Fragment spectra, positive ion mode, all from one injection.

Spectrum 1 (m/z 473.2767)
120.0808:10[C8H10N+] 183.1495:6[C10H19N2O+] 217.1341:31[C13H17N2O+] 218.1369:4 229.1556:100[C11H21N2O3+] 230.1581:11 245.1283:8[C14H17N2O2+] 376.2231:4
Result: C25H37N4O5+; most likely C25H36N4O5 as [M+H]+. No structure assigned. Class: Polypeptides. Estimated probability 1.00. Retention time: 3.7 min.
Chance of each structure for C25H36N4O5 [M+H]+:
CCC(C)C(NC(=O)C1CCCN1C(=O)C(Cc1ccccc1)NC(=O)C1CCCN1)C(=O)O (in silico) 0.19
CC(C)CC(NC(=O)C1CCCN1C(=O)C(Cc1ccccc1)NC(=O)C1CCCN1)C(=O)O (in silico) 0.03
none of these 0.78

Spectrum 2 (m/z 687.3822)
116.0700:16[C5H10NO2+] 183.1490:73[C10H19N2O+] 211.1445:83[C11H19N2O2+] 217.1303:16[C8H17N4O3+] 221.1037:36 229.1546:80 249.0987:100 250.1020:15 251.1502:19 326.2070:51 334.1866:16 360.1931:15 362.1815:93 459.2364:26 544.3234:20 572.3183:39 573.3190:18 687.3796:19[C33H51N8O8+ precursor]
Result: C33H51N8O8+; most likely C33H50N8O8 as [M+H]+. No structure assigned. Estimated probability 0.98. Retention time: 3.7 min.

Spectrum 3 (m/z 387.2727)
110.0702:4 136.0747:2 178.1201:24[C9H17NNaO+] 195.0768:2 205.1315:100 206.1343:11
Result: Composition C20H36N4NaO2+; not identified further. Estimated probability 0.98. Retention time: 3.9 min.

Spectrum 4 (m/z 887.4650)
155.0793:12 183.1502:11[C10H19N2O+] 229.1545:22 233.1288:12[C13H17N2O2+] 245.1287:9 261.1214:9 326.2073:14 337.2228:34 338.2247:9 360.1907:12 365.2183:37 366.2200:12 383.2274:37 480.2818:43 481.2860:12 627.3499:18 772.4014:12 887.4667:100[C46H63N8O10+ precursor]
Result: C46H63N8O10+; most likely C46H62N8O10 as [M+H]+. No structure assigned. Class: Carboxylic acids and derivatives. Estimated probability 0.91. Retention time: 4.0 min.
Chance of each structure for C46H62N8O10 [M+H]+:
CCC(C)C(NC(=O)C1CCCN1C(=O)CNC(=O)C1CCCN1C(=O)C(Cc1ccccc1)NC(=O)C1CCCN1C(=O)C(N)Cc1ccc(O)cc1)C(=O)N1CCCC1C(=O)O 0.38
CC(C)CC(NC(=O)C1CCCN1C(=O)CNC(=O)C1CCCN1C(=O)C(Cc1ccccc1)NC(=O)C1CCCN1C(=O)C(N)Cc1ccc(O)cc1)C(=O)N1CCCC1C(=O)O (in silico) 0.03
none of these 0.59

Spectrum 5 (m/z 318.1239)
178.0598:2 257.0948:2 282.1017:3 299.1031:3 300.1140:100[C19H14N3O+] 301.1159:21 302.1219:2 318.1246:10[C19H16N3O2+ precursor]
Result: Tentative composition C19H16N3O2+. Estimated probability 0.50. Retention time: 4.2 min.

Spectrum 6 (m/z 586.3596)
86.0955:6[C5H12N+] 98.0589:8 120.0795:6[C8H10N+] 183.1486:38[C10H19N2O+] 184.1524:6 195.1109:5 211.1439:55[C11H19N2O2+] 212.1505:7[C9H18N5O+] 229.1548:9[C11H21N2O3+] 230.1124:6 244.1272:6 263.1393:100[C14H19N2O3+] 264.1412:15 324.2287:9 360.1896:9 376.2237:8 473.2773:6 586.3592:16[C31H48N5O6+ precursor]
Result: C31H48N5O6+; most likely C31H47N5O6 as [M+H]+. No structure assigned. Estimated probability 0.96. Retention time: 4.2 min.
Chance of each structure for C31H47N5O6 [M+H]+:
CC(C)CC(N)C(=O)N1CCCC1C(=O)NC(CC(C)C)C(=O)N1CCCC1C(=O)NC(Cc1ccccc1)C(=O)O 0.10
CCC(C)C(NC(=O)C1CCCN1C(=O)C(N)CC(C)C)C(=O)N1CCCC1C(=O)NC(Cc1ccccc1)C(=O)O (in silico) 0.03
none of these 0.87

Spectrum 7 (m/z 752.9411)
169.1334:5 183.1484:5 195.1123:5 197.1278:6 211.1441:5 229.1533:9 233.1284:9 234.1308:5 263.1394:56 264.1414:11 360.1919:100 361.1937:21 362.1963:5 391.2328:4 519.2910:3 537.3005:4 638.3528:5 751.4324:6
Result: No annotation. Retention time: 4.4 min.

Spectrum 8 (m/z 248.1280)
79.0549:11[C6H7+] 103.0531:58[C8H7+] 107.0488:11[C7H7O+] 110.0608:52[C6H8NO+] 111.0605:10 115.0565:10 120.0800:100[C8H10N+] 128.0610:17 142.0759:11 143.0842:26[C11H11+] 160.1124:96[C11H14N+] 161.1143:20 166.0838:11 184.1114:36[C13H14N+] 185.1140:11 202.1234:38[C13H16NO+] 203.1255:15 206.1166:19[C12H16NO2+]
Result: C14H18NO3+; most likely C14H17NO3 as [M+H]+. No structure assigned. Estimated probability 0.81. Retention time: 4.5 min.

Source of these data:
Source given for the study: environmental samples
Instrument: maXis
Preparation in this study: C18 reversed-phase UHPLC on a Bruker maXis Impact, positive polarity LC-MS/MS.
Setting: cave
Material: bacterial isolate
Project: Cave Bacteria Metabolic Profiling
